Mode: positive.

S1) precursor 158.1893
m/z 46.0655: 8 = C2H8N+
m/z 57.0701: 21 = C4H9+
m/z 61.0110: 5
m/z 63.0066: 1
m/z 72.0802: 1
m/z 94.9313: 4
m/z 97.0653: 1
m/z 99.0442: 1
m/z 100.1126: 4 = C6H14N+
m/z 101.1156: 1
m/z 102.1280: 44 = C6H16N+
m/z 103.1312: 2
m/z 114.1280: 1
m/z 156.1751: 1
m/z 158.1905: 100 = C10H24N+ precursor
Best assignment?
Ion C10H24N+, likely [M+H]+ of C10H23N; structure open. Confidence 0.89. RT = 14.8 min.
Candidates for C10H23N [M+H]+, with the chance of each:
  N-butyl-N-ethylbutan-1-amine, CCCCN(CC)CCCC, p=0.08
  N,N-dipropylbutan-1-amine, CCCCN(CCC)CCC, p=0.06
  not listed, p=0.86

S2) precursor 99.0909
m/z 46.0654: 3
m/z 54.0333: 7 = C3H4N+
m/z 55.0543: 24 = C4H7+
m/z 58.0650: 8 = C3H8N+
m/z 59.0603: 100 = C2H7N2+
m/z 61.0474: 4
m/z 71.0601: 40 = C3H7N2+
m/z 99.0921: 37 = C5H11N2+ precursor
Annotation?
Ion C5H11N2+, likely [M+H]+ of C5H10N2; structure open. Confidence 0.94. RT = 12.0 min

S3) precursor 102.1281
m/z 46.0656: 15 = C2H8N+
m/z 54.0110: 1
m/z 57.0702: 74 = C4H9+
m/z 59.0606: 51
m/z 60.0446: 23
m/z 60.0814: 6 = C3H10N+
m/z 71.0732: 4
m/z 72.0810: 16 = C4H10N+
m/z 74.0966: 30 = C4H12N+
m/z 100.1119: 26
m/z 102.1280: 100 = C6H16N+ precursor
What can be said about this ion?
Ion C6H16N+, likely [M+H]+ of C6H15N; structure open. Class: Organonitrogen compounds. Confidence 0.91. RT = 15.0 min.
Candidates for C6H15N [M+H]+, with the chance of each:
  N,N-dimethylbutylamine, CCCCN(C)C, p=0.39
  Triethylamine, CCN(CC)CC, p=0.24
  not listed, p=0.37

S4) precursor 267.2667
m/z 57.0701: 100 = C4H9+
m/z 67.0536: 7 = C5H7+
m/z 69.0692: 14 = C5H9+
m/z 71.0853: 15 = C5H11+
m/z 81.0701: 12 = C6H9+
m/z 83.0862: 16 = C6H11+
m/z 95.0855: 23 = C7H11+
m/z 97.1004: 7 = C7H13+
m/z 107.0840: 6
m/z 109.1003: 14 = C8H13+
m/z 115.1117: 5 = C7H15O+
m/z 119.0848: 4
m/z 127.0745: 5
m/z 141.0896: 6
m/z 151.0749: 6
m/z 154.1233: 6
m/z 177.0907: 8
m/z 196.1310: 4
m/z 200.1989: 5
m/z 209.1560: 5
m/z 212.1442: 4
m/z 221.1499: 4
m/z 223.9902: 5
m/z 225.1811: 5
m/z 228.2329: 5
m/z 247.2030: 4
m/z 265.1223: 5
m/z 265.2514: 11
Best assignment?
The ion is C18H35O+. Confidence 1.00. RT = 10.4 min.
Candidates, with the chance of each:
  stearic acid, CCCCCCCCCCCCCCCCCC(=O)O as [M+H-H2O]+, p=0.06
  octadecenal, CCCCCCCCC=CCCCCCCCC=O as [M+H]+, p=0.04
  not listed, p=0.90

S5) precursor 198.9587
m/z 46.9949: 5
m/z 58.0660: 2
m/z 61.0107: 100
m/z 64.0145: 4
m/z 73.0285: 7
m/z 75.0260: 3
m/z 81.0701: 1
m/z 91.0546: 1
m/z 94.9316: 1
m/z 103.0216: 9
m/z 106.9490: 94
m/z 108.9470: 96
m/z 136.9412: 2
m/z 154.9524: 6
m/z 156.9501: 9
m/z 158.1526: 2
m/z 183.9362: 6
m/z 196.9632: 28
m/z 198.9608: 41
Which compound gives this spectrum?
Unknown. RT = 11.6 min

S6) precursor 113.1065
m/z 53.0383: 8 = C4H5+
m/z 55.0546: 50 = C4H7+
m/z 57.0701: 11 = C4H9+
m/z 58.0651: 100 = C3H8N+
m/z 60.0444: 62
m/z 72.0805: 40 = C4H10N+
m/z 74.0605: 8
m/z 79.0534: 7
m/z 84.0828: 7
m/z 96.0801: 3
Identity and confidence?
The ion is C6H13N2+. Confidence 0.99. RT = 14.4 min

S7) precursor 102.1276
m/z 46.0656: 24 = C2H8N+
m/z 55.0546: 7 = C4H7+
m/z 57.0701: 81 = C4H9+
m/z 59.0604: 68
m/z 60.0447: 25
m/z 60.0803: 7 = C3H10N+
m/z 70.0653: 2
m/z 71.0710: 2
m/z 74.0965: 36 = C4H12N+
m/z 100.1120: 27
m/z 102.1278: 100 = C6H16N+ precursor
Annotation?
Ion C6H16N+, likely [M+H]+ of C6H15N; structure open. Class: Organonitrogen compounds. Confidence 0.99. RT = 13.4 min.
Candidates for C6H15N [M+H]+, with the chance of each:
  N,N-dimethylbutylamine, CCCCN(C)C, p=0.36
  Triethylamine, CCN(CC)CC, p=0.11
  hexylamine, CCCCCCN, p=0.04
  not listed, p=0.49

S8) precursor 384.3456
m/z 55.0545: 44 = C4H7+
m/z 57.0702: 73 = C4H9+
m/z 69.0701: 69 = C5H9+
m/z 71.0856: 41 = C5H11+
m/z 81.0700: 56 = C6H9+
m/z 83.0856: 81 = C6H11+
m/z 85.1013: 33 = C6H13+
m/z 95.0857: 64 = C7H11+
m/z 97.1015: 75 = C7H13+
m/z 100.0765: 29 = C5H10NO+
m/z 109.1012: 48 = C8H13+
m/z 111.1173: 32 = C8H15+
m/z 114.0915: 30 = C6H12NO+
m/z 121.1016: 32 = C9H13+
m/z 123.1172: 23 = C9H15+
m/z 128.1069: 28 = C7H14NO+
m/z 135.1172: 45 = C10H15+
m/z 142.1227: 19 = C8H16NO+
m/z 149.1326: 37 = C11H17+
m/z 163.1480: 27 = C12H19+
m/z 177.1643: 20 = C13H21+
m/z 184.1697: 17 = C11H22NO+
m/z 303.3049: 47 = C22H39+
m/z 321.3161: 50 = C22H41O+
m/z 323.2947: 25 = C21H39O2+
m/z 338.3423: 100 = C22H44NO+
m/z 339.3451: 23
m/z 345.2769: 70
Which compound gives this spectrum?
Ion C23H46NO3+, likely [M+H]+ of C23H45NO3; structure open. Confidence 0.93. RT = 10.2 min.
Candidates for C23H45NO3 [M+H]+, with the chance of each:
  23-amino-23-oxotricosanoic acid, NC(=O)CCCCCCCCCCCCCCCCCCCCCC(=O)O, p=0.14
  not listed, p=0.86

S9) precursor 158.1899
m/z 46.0655: 6 = C2H8N+
m/z 57.0700: 18 = C4H9+
m/z 61.0108: 4
m/z 94.9316: 5
m/z 100.1123: 4 = C6H14N+
m/z 102.1279: 39 = C6H16N+
m/z 103.1316: 2
m/z 114.1273: 1
m/z 158.1905: 100 = C10H24N+ precursor
Best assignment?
Ion C10H24N+, likely [M+H]+ of C10H23N; structure open. Class: Organonitrogen compounds. Confidence 0.90. RT = 12.6 min.
Candidates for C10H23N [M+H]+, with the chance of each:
  N-butyl-N-ethylbutan-1-amine, CCCCN(CC)CCCC, p=0.06
  N,N-dipropylbutan-1-amine, CCCCN(CCC)CCC, p=0.04
  not listed, p=0.90

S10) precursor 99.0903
m/z 46.0652: 4 = C2H8N+
m/z 54.0350: 8
m/z 55.0545: 26 = C4H7+
m/z 57.0448: 6 = C2H5N2+
m/z 58.0648: 27 = C3H8N+
m/z 59.0606: 100 = C2H7N2+
m/z 69.0568: 4
m/z 71.0604: 32 = C3H7N2+
m/z 97.0758: 6
m/z 99.0918: 33 = C5H11N2+ precursor
What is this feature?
Ion C5H11N2+, likely [M+H]+ of C5H10N2; structure open. Confidence 0.92. RT = 12.8 min

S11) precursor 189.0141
m/z 57.0697: 2
m/z 74.0959: 2
m/z 93.0329: 2
m/z 98.0595: 1
m/z 105.9539: 3
m/z 121.0280: 13 = C7H5O2+
m/z 123.9654: 13
m/z 128.8917: 4
m/z 131.1611: 4
m/z 133.9593: 2
m/z 149.0236: 100 = C8H5O3+
m/z 167.0346: 6
m/z 174.1037: 1
m/z 187.2261: 4
What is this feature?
Ion C8H6NaO4+, likely [M+Na]+ of C8H6O4; structure open. Confidence 0.98. RT = 13.3 min.
Candidates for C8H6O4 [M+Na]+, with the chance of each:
  Terephthalic acid, O=C(O)c1ccc(C(=O)O)cc1, p=0.38
  Piperonylic Acid, O=C(O)c1ccc2c(c1)OCO2, p=0.03
  3-(5-formylfuran-2-yl)prop-2-enoic acid, O=Cc1ccc(C=CC(=O)O)o1, p=0.03
  not listed, p=0.56

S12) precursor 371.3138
m/z 55.0546: 9 = C4H7+
m/z 57.0701: 39 = C4H9+
m/z 59.0490: 2
m/z 71.0854: 38 = C5H11+
m/z 72.0893: 2
m/z 83.0491: 10 = C5H7O+
m/z 85.1005: 2
m/z 95.0855: 2
m/z 97.1011: 2
m/z 101.0600: 73 = C5H9O2+
m/z 111.0442: 38 = C6H7O2+
m/z 123.0799: 1
m/z 129.0548: 100 = C6H9O3+
m/z 130.0589: 3
m/z 137.1342: 1
m/z 147.0657: 89 = C6H11O4+
m/z 148.0690: 9
m/z 219.0212: 3
m/z 263.2371: 1
m/z 268.2643: 1
m/z 309.2780: 2
m/z 329.2476: 3
m/z 331.2599: 15
m/z 332.2654: 4
m/z 333.2769: 1
m/z 349.2731: 2
m/z 352.3294: 2
m/z 369.2995: 12
Identity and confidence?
[M+H]+ of C22H42O4. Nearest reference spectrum Di(2-ethylhexyl) adipate, CCCCC(CC)COC(=O)CCCCC(=O)OCC(CC)CCCC; the fit is partial, so an isomer is as likely. Class: Lipids and lipid-like molecules > Fatty Acyls. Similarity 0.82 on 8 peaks. RT = 10.7 min

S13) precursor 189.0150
m/z 58.0729: 2
m/z 65.0333: 1
m/z 93.0338: 4
m/z 105.9529: 2
m/z 121.0287: 17 = C7H5O2+
m/z 123.9642: 15
m/z 128.8925: 3
m/z 133.9586: 3
m/z 146.9810: 1
m/z 149.0236: 100 = C8H5O3+
m/z 167.0345: 13
m/z 174.1063: 1
m/z 187.2252: 4
Identity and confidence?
Ion C8H6NaO4+, likely [M+Na]+ of C8H6O4; structure open. Confidence 0.98. RT = 12.8 min.
Candidates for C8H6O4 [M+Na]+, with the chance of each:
  Terephthalic acid, O=C(O)c1ccc(C(=O)O)cc1, p=0.38
  Piperonylic Acid, O=C(O)c1ccc2c(c1)OCO2, p=0.03
  3-(5-formylfuran-2-yl)prop-2-enoic acid, O=Cc1ccc(C=CC(=O)O)o1, p=0.03
  not listed, p=0.56

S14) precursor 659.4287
m/z 67.0544: 7 = C5H7+
m/z 93.0698: 6 = C7H9+
m/z 107.0858: 8 = C8H11+
m/z 109.1014: 100 = C8H13+
m/z 110.1049: 7
m/z 119.0857: 12 = C9H11+
m/z 121.1013: 8 = C9H13+
m/z 127.1120: 6 = C8H15O+
m/z 133.1015: 7 = C10H13+
m/z 135.0806: 12 = C9H11O+
m/z 137.0962: 6 = C9H13O+
m/z 145.1015: 6 = C11H13+
m/z 147.0806: 15 = C10H11O+
m/z 149.0963: 12 = C10H13O+
m/z 157.1013: 9 = C12H13+
m/z 159.0806: 6 = C11H11O+
m/z 161.0961: 9 = C11H13O+
m/z 171.1169: 9 = C13H15+
m/z 173.1330: 9 = C13H17+
m/z 185.1331: 7 = C14H17+
m/z 195.1173: 5 = C15H15+
m/z 197.1332: 8 = C15H17+
m/z 199.1484: 12 = C15H19+
m/z 209.1326: 7 = C16H17+
m/z 213.1275: 15 = C15H17O+
m/z 223.1481: 6 = C17H19+
m/z 263.1800: 6 = C20H23+
m/z 411.2691: 6 = C30H35O+
What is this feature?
[M+H]+, C42H58O6, C(C(=O)C(C)=CC=CC(C)=CC=CC=C(C)C=CC=C(C)C=C=C1C(C)(C)CC(OC(C)=O)CC1(C)O)C12OC1(C)CC(O)CC2(C)C, Fucoxanthin [level 2]. RT = 9.9 min

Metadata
Organism or sample type: Taonia atomaria
MS platform: LCMS-qTOF
Preparation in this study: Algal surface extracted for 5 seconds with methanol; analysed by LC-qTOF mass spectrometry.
Extract: methanol, 5 s surface rinse
Material: algal surface extract
Dataset: Taonia atomaria COHESION project surface extract
Repository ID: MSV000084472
